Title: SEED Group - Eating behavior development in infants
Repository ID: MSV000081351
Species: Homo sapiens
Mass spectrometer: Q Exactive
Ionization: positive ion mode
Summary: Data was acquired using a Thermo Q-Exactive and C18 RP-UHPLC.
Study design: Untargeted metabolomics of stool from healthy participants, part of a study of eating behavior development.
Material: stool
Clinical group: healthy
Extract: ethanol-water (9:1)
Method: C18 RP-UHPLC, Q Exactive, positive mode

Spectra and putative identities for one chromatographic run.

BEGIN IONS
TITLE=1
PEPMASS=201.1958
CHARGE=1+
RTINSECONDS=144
71.086 8 C5H11+
72.081 8 C4H10N+
84.081 9 C5H10N+
86.096 100 C5H12N+
99.080 8 C6H11O+
103.123 9 C5H15N2+ (C6H10O lost)
119.085 7
137.096 6
184.170 33 C11H22NO+ (NH3 lost)
201.196 49 C11H25N2O+ precursor
END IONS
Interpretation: C11H24N2O, [M+H]+: NCCCCCNC(=O)CCCCC or an isomer (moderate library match).

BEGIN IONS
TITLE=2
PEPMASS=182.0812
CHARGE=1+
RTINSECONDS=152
84.081 3
86.096 4
113.964 14
131.974 6
136.076 100 C8H10NO+ (CH2O2 lost)
137.079 4
140.071 3
164.071 97 C9H10NO2+ (H2O lost)
165.074 5
176.981 4
END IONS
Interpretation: Composition C9H12NO3+; not identified further. Confidence 0.99.

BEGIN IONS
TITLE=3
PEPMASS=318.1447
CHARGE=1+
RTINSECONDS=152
70.065 9 C4H8N+
84.081 8 C5H10N+
86.096 17 C5H12N+
120.081 9 C8H10N+
151.087 13 C8H11N2O+
258.123 13 C14H16N3O2+ (C2H4O2 lost)
272.139 100 C15H18N3O2+ (CH2O2 lost)
273.144 8
300.134 23 C16H18N3O3+ (H2O lost)
318.145 17 C16H20N3O4+ precursor
END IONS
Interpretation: Likely formula C16H19N3O4 ([M+H]+, ion C16H20N3O4+). Confidence 0.78.

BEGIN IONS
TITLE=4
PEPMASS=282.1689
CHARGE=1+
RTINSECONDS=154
70.065 11 C4H8N+
72.081 17 C4H10N+
84.081 12 C5H10N+
86.096 21 C5H12N+
89.060 46
120.081 12 C8H10N+
133.086 17
236.128 11 C13H18NO3+ (C2H6O lost)
264.159 25 C15H22NO3+ (H2O lost)
282.169 100 C15H24NO4+ precursor
END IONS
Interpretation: Tentative composition C15H24NO4+. Confidence 0.84.

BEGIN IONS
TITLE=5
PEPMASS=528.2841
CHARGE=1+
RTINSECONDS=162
70.065 51 C4H8N+
86.097 22 C5H12N+
116.071 17 C5H10NO2+
175.090 5 C7H15N2OS+
184.073 6
203.085 6
213.123 100 C10H17N2O3+
214.127 5
215.139 5 C10H19N2O3+
229.155 10 C11H21N2O3+
END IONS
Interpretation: Composition C24H42N5O6S+; not identified further. Confidence 0.98.

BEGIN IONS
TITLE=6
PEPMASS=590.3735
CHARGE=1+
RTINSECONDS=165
70.065 3
86.097 22
87.044 8 C4H7O2+
89.060 100 C4H9O2+
131.070 3
131.118 6
132.102 13
133.086 66
177.112 17 C8H17O4+
459.280 6 C20H43O11+
END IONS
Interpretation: Composition C26H56NO13+; not identified further. Confidence 0.99.

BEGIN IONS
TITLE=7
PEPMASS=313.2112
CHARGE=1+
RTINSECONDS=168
70.065 44 C4H8N+
72.081 19 C4H10N+
84.081 34 C5H10N+
86.097 66 C5H12N+
98.096 18 C6H12N+
112.112 15 C7H14N+
120.081 33 C8H10N+
169.134 23 C9H17N2O+
241.155 11 C12H21N2O3+ (C4H8O lost)
313.212 100 C16H29N2O4+ precursor
END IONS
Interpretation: Tentative composition C16H29N2O4+. Confidence 0.78.

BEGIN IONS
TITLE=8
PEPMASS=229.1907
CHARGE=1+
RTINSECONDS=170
57.070 4
70.065 3 C4H8N+
72.045 4 C3H6NO+
85.065 4 C5H9O+
86.097 42 C5H12N+
128.107 46 C7H14NO+
145.134 100 C7H17N2O+ (C5H8O lost)
170.154 9 C10H20NO+ (C2H5NO lost)
187.181 8 C10H23N2O+ (C2H2O lost)
229.191 22 C12H25N2O2+ precursor
END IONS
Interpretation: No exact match. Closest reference: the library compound, CCC(=O)NCCCCCNC(C)=O ([M+H]+ 201.1598), shifted by +28.0313 (+C2H4). So [M+H]+ of C12H24N2O2.

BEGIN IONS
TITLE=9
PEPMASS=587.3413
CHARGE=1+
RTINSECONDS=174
72.081 39 C4H10N+
84.045 42 C4H6NO+
86.097 36 C5H12N+
89.060 32 C4H9O2+
101.071 100 C4H9N2O+
183.113 49 C9H15N2O2+
201.123 34 C9H17N2O3+
211.108 28 C10H15N2O3+
339.167 47 C15H23N4O5+
357.177 32 C15H25N4O6+
END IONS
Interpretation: Likely formula C26H46N6O9 ([M+H]+, ion C26H47N6O9+). Confidence 0.94.

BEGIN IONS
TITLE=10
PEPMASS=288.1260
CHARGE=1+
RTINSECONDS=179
86.097 40 C5H12N+
107.086 21 C8H11+
128.107 61 C7H14NO+
132.011 56 C4H6NO2S+
164.071 16 C9H10NO2+
182.100 28 C10H16NS+
224.110 15 C12H18NOS+ (CH2O2 + H2O lost)
228.105 100 C11H18NO2S+ (C2H4O2 lost)
242.121 59 C12H20NO2S+ (CH2O2 lost)
288.126 86 C13H22NO4S+ precursor
END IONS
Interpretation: Likely formula C13H21NO4S ([M+H]+, ion C13H22NO4S+). Confidence 0.87.

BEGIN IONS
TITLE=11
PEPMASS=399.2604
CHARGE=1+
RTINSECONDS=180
70.065 100 C4H8N+
84.081 14 C5H10N+
86.097 75 C5H12N+
89.060 46
112.112 13 C7H14N+
116.071 25 C5H10NO2+
133.086 22
143.118 16 C7H15N2O+
155.082 9 C7H11N2O2+
229.155 90 C11H21N2O3+
END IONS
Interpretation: Likely formula C19H34N4O5 ([M+H]+, ion C19H35N4O5+). Confidence 0.96.
Chance of each structure for C19H34N4O5 [M+H]+: 0.07 CCC(C)C(NC(=O)CN)C(=O)NC(C(=O)N1CCCC1C(=O)O)C(C)CC (in silico); 0.06 CCC(C)C(NC(=O)CN)C(=O)NC(CC(C)C)C(=O)N1CCCC1C(=O)O (in silico); 0.87 other

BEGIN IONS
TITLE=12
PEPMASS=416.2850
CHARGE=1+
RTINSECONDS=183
73.065 49 C4H9O+
86.096 38
89.060 100 C4H9O2+
117.091 59 C6H13O2+
133.086 53
141.102 8
161.117 15 C8H17O3+
177.112 12 C8H17O4+
230.139 26
399.259 8 C18H39O9+ (NH3 lost)
END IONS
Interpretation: Composition C18H42NO9+; not identified further. Likely class: Organooxygen compounds. Confidence 1.00.

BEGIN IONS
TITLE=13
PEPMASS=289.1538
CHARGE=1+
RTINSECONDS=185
84.081 7 C5H10N+
86.097 7 C5H12N+
124.076 4 C7H10NO+
136.076 28 C8H10NO+
138.091 22 C8H12NO+
152.071 6 C8H10NO2+
164.071 100 C9H10NO2+
165.074 4
252.160 5
270.170 11
END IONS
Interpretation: Composition C16H21N2O3+; not identified further. Confidence 1.00.

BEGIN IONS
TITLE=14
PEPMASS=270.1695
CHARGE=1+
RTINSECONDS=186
86.097 12 C5H12N+
110.060 6 C6H8NO+
112.112 17 C7H14N+
138.091 7 C8H12NO+
158.118 42 C8H16NO2+
206.154 4
234.149 7 C14H20NO2+ (2 H2O lost)
252.159 100 C14H22NO3+ (H2O lost)
253.163 7
270.170 80 C14H24NO4+ precursor
END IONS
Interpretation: Composition C14H24NO4+; not identified further. Confidence 0.99.

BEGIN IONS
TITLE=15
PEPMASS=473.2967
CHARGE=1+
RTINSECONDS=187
70.065 11 C4H8N+
72.081 100 C4H10N+
86.096 67 C5H12N+
89.060 13 C4H9O2+
132.102 9 C6H14NO2+
197.128 15 C10H17N2O2+
215.139 50 C10H19N2O3+
229.118 9 C10H17N2O4+
231.170 27 C11H23N2O3+
243.134 28 C11H19N2O4+
END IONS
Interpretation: Likely formula C22H40N4O7 ([M+H]+, ion C22H41N4O7+). Confidence 0.96.

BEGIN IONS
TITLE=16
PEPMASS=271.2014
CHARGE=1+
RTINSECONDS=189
70.065 6 C4H8N+
84.081 8 C5H10N+
86.097 30 C5H12N+
112.112 36 C7H14N+
130.123 6 C7H16NO+
158.118 100 C8H16NO2+
182.154 5 C11H20NO+ (C3H7NO2 lost)
207.186 9 C13H23N2+ (CH2O2 + H2O lost)
225.196 4
271.202 7 C14H27N2O3+ precursor
END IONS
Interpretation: Likely formula C14H26N2O3 ([M+H]+, ion C14H27N2O3+). Confidence 0.94.
Chance of each structure for C14H26N2O3 [M+H]+: 0.45 CC(C)CC(NC(C)C(=O)NC1CCCC1)C(=O)O; 0.19 CC(C)CC(NC(C)C(=O)N1CCCCC1)C(=O)O; 0.36 other

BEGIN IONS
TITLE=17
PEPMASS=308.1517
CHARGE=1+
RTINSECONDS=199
59.050 13 C3H7O+
67.055 20 C5H7+
81.070 57 C6H9+
84.081 10 C5H10N+
86.097 16 C5H12N+
123.117 100 C9H15+
124.076 10 C7H10NO+
141.127 77 C9H17O+
164.071 8 C9H10NO2+
291.126 8 C13H23O5S+ (NH3 lost)
END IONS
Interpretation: Composition C13H26NO5S+; not identified further. Confidence 0.95.

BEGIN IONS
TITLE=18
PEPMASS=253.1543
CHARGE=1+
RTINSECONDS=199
69.070 13 C5H9+
84.081 31 C5H10N+
85.029 10 C4H5O2+
86.097 35 C5H12N+
98.096 9 C6H12N+
139.087 22 C7H11N2O+
151.087 42 C8H11N2O+
165.102 13 C9H13N2O+ (C4H8O2 lost)
207.149 93 C12H19N2O+ (CH2O2 lost)
253.156 100 C13H21N2O3+ precursor
END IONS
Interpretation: Likely formula C13H20N2O3 ([M+H]+, ion C13H21N2O3+). Confidence 0.77.

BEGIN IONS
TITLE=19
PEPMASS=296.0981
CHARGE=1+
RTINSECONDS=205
74.006 42 C2H4NS+
86.097 48 C5H12N+
87.044 100 C4H7O2+
89.060 64 C4H9O2+
113.042 61 C6H9S+
120.011 64 C3H6NO2S+
125.096 55 C8H13O+
155.053 29 C8H11OS+
173.063 91 C8H13O2S+
278.175 28
END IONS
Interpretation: Likely formula C11H21NO4S2 ([M+H]+, ion C11H22NO4S2+). Confidence 0.97.
Chance of each structure for C11H21NO4S2 [M+H]+: 0.15 NC(CSSCCCCCCCC(=O)O)C(=O)O (in silico); 0.85 other

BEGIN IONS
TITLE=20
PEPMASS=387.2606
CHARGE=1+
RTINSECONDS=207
72.081 7 C4H10N+
86.097 100 C5H12N+
89.060 5
211.144 17 C11H19N2O2+
224.176 11 C12H22N3O+
228.171 7 C11H22N3O2+
231.170 6 C11H23N2O3+
256.165 10 C12H22N3O3+
270.181 52 C13H24N3O3+
387.261 41 C18H35N4O5+ precursor
END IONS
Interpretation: Likely formula C18H34N4O5 ([M+H]+, ion C18H35N4O5+). Likely class: Carboxylic acids and derivatives. Confidence 0.99.

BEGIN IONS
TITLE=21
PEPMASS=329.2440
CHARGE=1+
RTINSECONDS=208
69.070 11 C5H9+
70.065 18 C4H8N+
84.081 18 C5H10N+
86.097 80 C5H12N+
124.076 15 C7H10NO+
142.123 100 C8H16NO+
159.149 26 C8H19N2O+
238.180 18 C14H24NO2+ (C3H9NO2 lost)
256.191 26 C14H26NO3+ (C3H7NO lost)
311.232 21 C17H31N2O3+ (H2O lost)
END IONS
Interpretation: Likely formula C17H32N2O4 ([M+H]+, ion C17H33N2O4+). Confidence 0.95.

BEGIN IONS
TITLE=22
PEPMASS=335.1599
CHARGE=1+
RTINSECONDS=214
138.091 13 C8H12NO+
179.118 16 C10H15N2O+
192.102 12 C11H14NO2+
207.113 100 C11H15N2O2+
208.120 19 C11H16N2O2+•
243.113 12 C14H15N2O2+ (C3H8O3 lost)
257.128 77 C15H17N2O2+ (C2H6O3 lost)
285.123 55 C16H17N2O3+ (CH6O2 lost)
303.133 40 C16H19N2O4+ (CH4O lost)
335.160 59 C17H23N2O5+ precursor
END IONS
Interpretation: Likely formula C17H22N2O5 ([M+H]+, ion C17H23N2O5+). Confidence 0.77.

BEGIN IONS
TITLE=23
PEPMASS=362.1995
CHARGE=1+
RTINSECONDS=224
71.049 36 C4H7O+
95.085 14 C7H11+
99.044 100 C5H7O2+
109.101 13 C8H13+
117.055 36 C5H9O3+
121.101 13 C9H13+
122.027 31 C3H8NO2S+
163.148 14 C12H19+
205.159 13 C14H21O+
223.169 23 C14H23O2+
END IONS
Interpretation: Likely formula C17H31NO5S ([M+H]+, ion C17H32NO5S+). Confidence 0.78.

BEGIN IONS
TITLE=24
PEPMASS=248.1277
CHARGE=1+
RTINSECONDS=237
103.054 9 C8H7+
110.060 9 C6H8NO+
120.081 18 C8H10N+
131.049 16 C9H7O+
144.081 19 C10H10N+
160.112 87 C11H14N+ (C3H4O3 lost)
184.112 14 C13H14N+ (CH2O2 + H2O lost)
202.123 91 C13H16NO+ (CH2O2 lost)
206.118 60 C12H16NO2+ (C2H2O lost)
248.128 100 C14H18NO3+ precursor
END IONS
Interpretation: Likely formula C14H17NO3 ([M+H]+, ion C14H18NO3+). Likely class: Carboxylic acids and derivatives. Confidence 0.99.
Chance of each structure for C14H17NO3 [M+H]+: 0.44 2-(4-oxopent-2-en-2-ylamino)-3-phenylpropanoic acid, CC(=O)C=C(C)NC(Cc1ccccc1)C(=O)O; 0.56 other

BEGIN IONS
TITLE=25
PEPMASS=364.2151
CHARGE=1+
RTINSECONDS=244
69.070 29 C5H9+
95.085 33 C7H11+
97.101 29 C7H13+
99.044 31 C5H7O2+
109.101 33 C8H13+
122.027 36 C3H8NO2S+
123.117 27 C9H15+
133.101 34
189.164 100 C14H21+
207.174 79 C14H23O+
END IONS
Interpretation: Likely formula C17H33NO5S ([M+H]+, ion C17H34NO5S+). Confidence 0.96.

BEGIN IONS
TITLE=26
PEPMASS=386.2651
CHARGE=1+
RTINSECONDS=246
84.081 4
86.096 54 C5H12N+
128.107 100 C7H14NO+
129.110 3
195.185 3
223.181 4
231.170 5 C11H23N2O3+
241.191 44 C13H25N2O2+
269.186 10 C14H25N2O3+
351.232 3
END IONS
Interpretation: Likely formula C19H35N3O5 ([M+H]+, ion C19H36N3O5+). Confidence 0.74.

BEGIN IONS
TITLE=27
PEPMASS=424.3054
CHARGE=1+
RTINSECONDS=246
197.132 15 C15H17+
213.164 26 C16H21+
243.138 21
307.241 45 C23H31+
325.252 31 C23H33O+ (CH9NO4 lost)
335.236 23 C24H31O+ (H11NO4 lost)
353.248 100 C24H33O2+ (H9NO3 lost)
371.258 43 C24H35O3+ (2 H2O + NH3 lost)
389.269 52 C24H37O4+ (H2O + NH3 lost)
407.280 13 C24H39O5+ (NH3 lost)
END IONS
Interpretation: 3-alpha-7-beta-12-keto, CC(CCC(=O)O)C1CCC2C3C(O)CC4CC(O)CCC4(C)C3CC(=O)C12C or a close isomer (C24H38O5, [M+NH4]+). Likely class: Steroids and steroid derivatives. Confidence 0.93.
Chance of each structure for C24H38O5 [M+NH4]+: 0.40 3-alpha-7-beta-12-keto, CC(CCC(=O)O)C1CCC2C3C(O)CC4CC(O)CCC4(C)C3CC(=O)C12C; 0.60 other

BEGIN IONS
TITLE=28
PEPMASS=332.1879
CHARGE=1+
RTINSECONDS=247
81.070 39 C6H9+
95.085 39 C7H11+
149.133 35 C11H17+
173.132 70 C13H17+
191.143 41 C13H19O+
201.127 48 C14H17O+
219.138 100 C14H19O2+
237.148 69 C14H21O3+ (C2H9NOS lost)
255.159 82 C14H23O4+ (C2H7NS lost)
315.162 38 C16H27O4S+ (NH3 lost)
END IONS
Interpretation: Composition C16H30NO4S+; not identified further. Confidence 0.90.

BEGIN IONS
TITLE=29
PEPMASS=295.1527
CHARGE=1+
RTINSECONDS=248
93.070 13 C7H9+
165.091 27 C10H13O2+
189.091 20 C12H13O2+
203.107 15 C13H15O2+ (C3H8O3 lost)
215.107 19 C14H15O2+ (C2H8O3 lost)
217.122 18 C14H17O2+ (C2H6O3 lost)
231.138 100 C15H19O2+ (CH2O2 + H2O lost)
241.122 33 C16H17O2+ (3 H2O lost)
259.133 82 C16H19O3+ (2 H2O lost)
277.143 38 C16H21O4+ (H2O lost)
END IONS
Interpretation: Likely formula C16H22O5 ([M+H]+, ion C16H23O5+). Confidence 0.77.
Chance of each structure for C16H22O5 [M+H]+: 0.48 Tocopheronic acid, CC1=C(C)C(=O)C(CCC(C)(O)CCC(=O)O)=C(C)C1=O; 0.52 other

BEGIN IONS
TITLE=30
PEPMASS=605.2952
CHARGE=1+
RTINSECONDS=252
89.060 30
129.091 23 C7H13O2+
133.086 16
134.097 20 C9H12N+
180.102 100 C10H14NO2+
257.128 40 C15H17N2O2+
285.123 18 C16H17N2O3+
301.154 23 C17H21N2O3+
303.134 47 C16H19N2O4+
358.177 20 C19H24N3O4+
END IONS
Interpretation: Likely formula C33H40N4O7 ([M+H]+, ion C33H41N4O7+). Confidence 0.93.

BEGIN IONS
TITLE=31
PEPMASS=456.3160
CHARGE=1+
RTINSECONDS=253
59.050 90 C3H7O+
81.070 4 C6H9+
95.086 4 C7H11+
103.075 15 C5H11O2+
117.091 10 C6H13O2+
131.070 100 C6H11O3+
180.102 7 C10H14NO2+
253.195 5
255.210 7
447.347 5
END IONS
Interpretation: Likely formula C21H42O9 ([M+NH4]+, ion C21H46NO9+). Confidence 0.95.
Chance of each structure for C21H42O9 [M+NH4]+: 0.12 CC(O)COC(C)COC(C)COC(C)COC(C)COC(C)COC(C)C(=O)O (in silico); 0.88 other

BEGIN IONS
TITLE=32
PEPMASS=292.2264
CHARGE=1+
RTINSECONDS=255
57.034 26 C3H5O+
59.050 6 C3H7O+
81.070 4 C6H9+
86.096 4 C5H12N+
99.080 3 C6H11O+
157.122 3 C9H17O2+
166.086 13 C9H12NO2+
167.090 4
274.216 18 C18H28NO+ (H2O lost)
292.227 100 C18H30NO2+ precursor
END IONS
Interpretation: Composition C18H30NO2+; not identified further. Confidence 0.98.

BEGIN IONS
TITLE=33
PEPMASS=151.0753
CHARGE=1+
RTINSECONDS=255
67.055 9 C5H7+ (C4H4O2 lost)
81.070 7 C6H9+ (C3H2O2 lost)
89.060 15
95.086 25 C7H11+ (C2O2 lost)
100.024 11
105.070 13 C8H9+ (CH2O2 lost)
107.085 44 C8H11+ (CO2 lost)
123.080 29 C8H11O+ (CO lost)
128.019 23
151.075 100 C9H11O2+ precursor
END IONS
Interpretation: Composition C9H11O2+; not identified further. Confidence 0.99.

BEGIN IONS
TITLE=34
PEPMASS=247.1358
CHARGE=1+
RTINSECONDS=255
81.070 15 C6H9+
85.011 32 C4H5S+
87.026 18 C4H7S+
93.070 20 C7H9+
113.042 15 C6H9S+
127.021 26 C6H7OS+
135.117 20 C10H15+
169.105 100 C10H17S+ (C2H6O3 lost)
229.125 81 C12H21O2S+ (H2O lost)
247.136 99 C12H23O3S+ precursor
END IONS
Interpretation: The ion is best explained as C12H23O3S+.

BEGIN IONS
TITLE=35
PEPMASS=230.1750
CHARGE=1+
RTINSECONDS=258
69.070 3 C5H9+
71.086 14 C5H11+
86.096 100 C5H12N+
87.100 3
99.080 9 C6H11O+
132.102 46 C6H14NO2+ (C6H10O lost)
184.170 6 C11H22NO+ (CH2O2 lost)
END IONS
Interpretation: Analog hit: Leu-C7:0 | CCCCCCC(=O)NC(CC(C)C)C(=O)O | [M+H]+ | delta -14.0157 | -CH2. So [M+H]+ of C12H23NO3. Likely change: one CH2 fewer (demethylated form or lower homolog).

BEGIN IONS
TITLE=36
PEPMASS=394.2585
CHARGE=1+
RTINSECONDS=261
58.066 12 C3H8N+
76.076 47 C3H10NO+
81.070 13 C6H9+
95.085 12 C7H11+
165.091 45 C10H13O2+
203.107 17 C13H15O2+
283.169 14 C19H23O2+
301.179 19 C19H25O3+ (C3H11NO2 lost)
319.190 100 C19H27O4+ (C3H9NO lost)
394.261 36 C22H36NO5+ precursor
END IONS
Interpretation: Composition C22H36NO5+; not identified further. Confidence 0.96.

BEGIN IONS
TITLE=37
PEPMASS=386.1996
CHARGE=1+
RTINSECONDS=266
69.070 45 C5H9+
81.070 28 C6H9+
88.039 29 C3H6NO2+
95.086 28 C7H11+
114.055 49 C5H8NO2+
132.011 90 C4H6NO2S+
160.061 100 C6H10NO4+
192.033 43 C6H10NO4S+
308.168 28 C17H26NO2S+ (C2H6O3 lost)
322.183 30 C18H28NO2S+ (CH2O2 + H2O lost)
END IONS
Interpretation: Tentative composition C19H32NO5S+. Confidence 0.81.

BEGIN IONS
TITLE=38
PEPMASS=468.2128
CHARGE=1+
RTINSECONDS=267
81.070 11 C6H9+
227.119 8 C14H15N2O+
271.107 14 C15H15N2O3+
287.139 26 C16H19N2O3+
299.138 24 C17H19N2O3+
343.129 20 C18H19N2O5+
390.181 9 C23H24N3O3+ (C2H6O3 lost)
408.192 48 C23H26N3O4+ (C2H4O2 lost)
450.203 7 C25H28N3O5+ (H2O lost)
468.212 100 C25H30N3O6+ precursor
END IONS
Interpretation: Likely formula C25H29N3O6 ([M+H]+, ion C25H30N3O6+). Likely class: Tetrapyrroles and derivatives. Confidence 0.95.
